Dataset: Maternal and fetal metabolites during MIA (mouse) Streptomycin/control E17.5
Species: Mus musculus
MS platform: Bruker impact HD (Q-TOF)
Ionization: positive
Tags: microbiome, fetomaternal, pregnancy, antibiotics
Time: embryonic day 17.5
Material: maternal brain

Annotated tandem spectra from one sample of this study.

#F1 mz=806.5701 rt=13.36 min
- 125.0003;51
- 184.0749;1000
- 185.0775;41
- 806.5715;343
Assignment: [M+H]+ of PC 38:6, C46H80NO8P (rule-based lipid annotation).
Annotated peaks: 125.0003: C2H6O4P+ | 184.0749: C5H15NO4P+ | 806.5715: C46H81NO8P+ (precursor)

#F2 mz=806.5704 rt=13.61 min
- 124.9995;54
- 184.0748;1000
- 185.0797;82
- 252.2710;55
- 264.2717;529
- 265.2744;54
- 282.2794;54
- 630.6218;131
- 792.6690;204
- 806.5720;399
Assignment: Ion C46H81NO8P+, likely [M+H]+ of C46H80NO8P; structure open. Class: Glycerophospholipids.
Annotated peaks: 124.9995: C2H6O4P+ | 184.0748: C5H15NO4P+ | 252.2710: C17H34N+ | 264.2717: C18H34N+ | 282.2794: C18H36NO+ | 806.5720: C46H81NO8P+ (precursor)

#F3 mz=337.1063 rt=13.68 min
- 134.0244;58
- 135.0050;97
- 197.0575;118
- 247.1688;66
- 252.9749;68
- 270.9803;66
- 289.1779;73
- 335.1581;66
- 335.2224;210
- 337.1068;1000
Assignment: Unknown.

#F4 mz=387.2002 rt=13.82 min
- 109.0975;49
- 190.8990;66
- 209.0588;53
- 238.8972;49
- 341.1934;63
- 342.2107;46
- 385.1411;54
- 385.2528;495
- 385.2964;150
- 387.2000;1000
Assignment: Not annotated.

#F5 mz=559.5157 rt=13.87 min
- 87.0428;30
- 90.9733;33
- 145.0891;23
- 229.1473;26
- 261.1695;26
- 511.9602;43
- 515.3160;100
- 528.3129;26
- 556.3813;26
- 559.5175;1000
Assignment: Not annotated.

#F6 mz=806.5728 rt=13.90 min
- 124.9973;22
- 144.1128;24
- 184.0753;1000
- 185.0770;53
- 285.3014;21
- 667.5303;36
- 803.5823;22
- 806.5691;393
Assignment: Lipid: PC 38:6 (C46H80NO8P, [M+H]+).
Annotated peaks: 184.0753: C5H15NO4P+ | 806.5691: C46H81NO8P+ (precursor)

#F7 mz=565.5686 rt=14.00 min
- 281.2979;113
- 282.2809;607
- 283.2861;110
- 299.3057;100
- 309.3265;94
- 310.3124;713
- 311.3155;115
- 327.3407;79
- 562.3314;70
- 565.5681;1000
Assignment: Ion C36H73N2O2+, likely [M+H]+ of C36H72N2O2; structure open.
Annotated peaks: 281.2979: C18H37N2+ | 282.2809: C18H36NO+ | 299.3057: C18H39N2O+ | 309.3265: C20H41N2+ | 310.3124: C20H40NO+ | 327.3407: C20H43N2O+ | 565.5681: C36H73N2O2+ (precursor)
Candidates for C36H72N2O2 [M+H]+, with the chance of each: N-[2-(hexadecanoylamino)ethyl]octadecanamide, CCCCCCCCCCCCCCCCCC(=O)NCCNC(=O)CCCCCCCCCCCCCCC: 0.53 | something else: 0.47

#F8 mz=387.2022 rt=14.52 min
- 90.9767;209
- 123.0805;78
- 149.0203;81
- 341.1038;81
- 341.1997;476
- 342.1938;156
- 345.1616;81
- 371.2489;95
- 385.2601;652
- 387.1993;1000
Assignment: No annotation.

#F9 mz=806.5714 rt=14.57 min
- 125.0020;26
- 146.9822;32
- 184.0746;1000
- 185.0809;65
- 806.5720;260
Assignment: Ion C46H81NO8P+, likely [M+H]+ of C46H80NO8P; structure open. Class: Glycerophospholipids.
Annotated peaks: 184.0746: C5H15NO4P+ | 806.5720: C46H81NO8P+ (precursor)
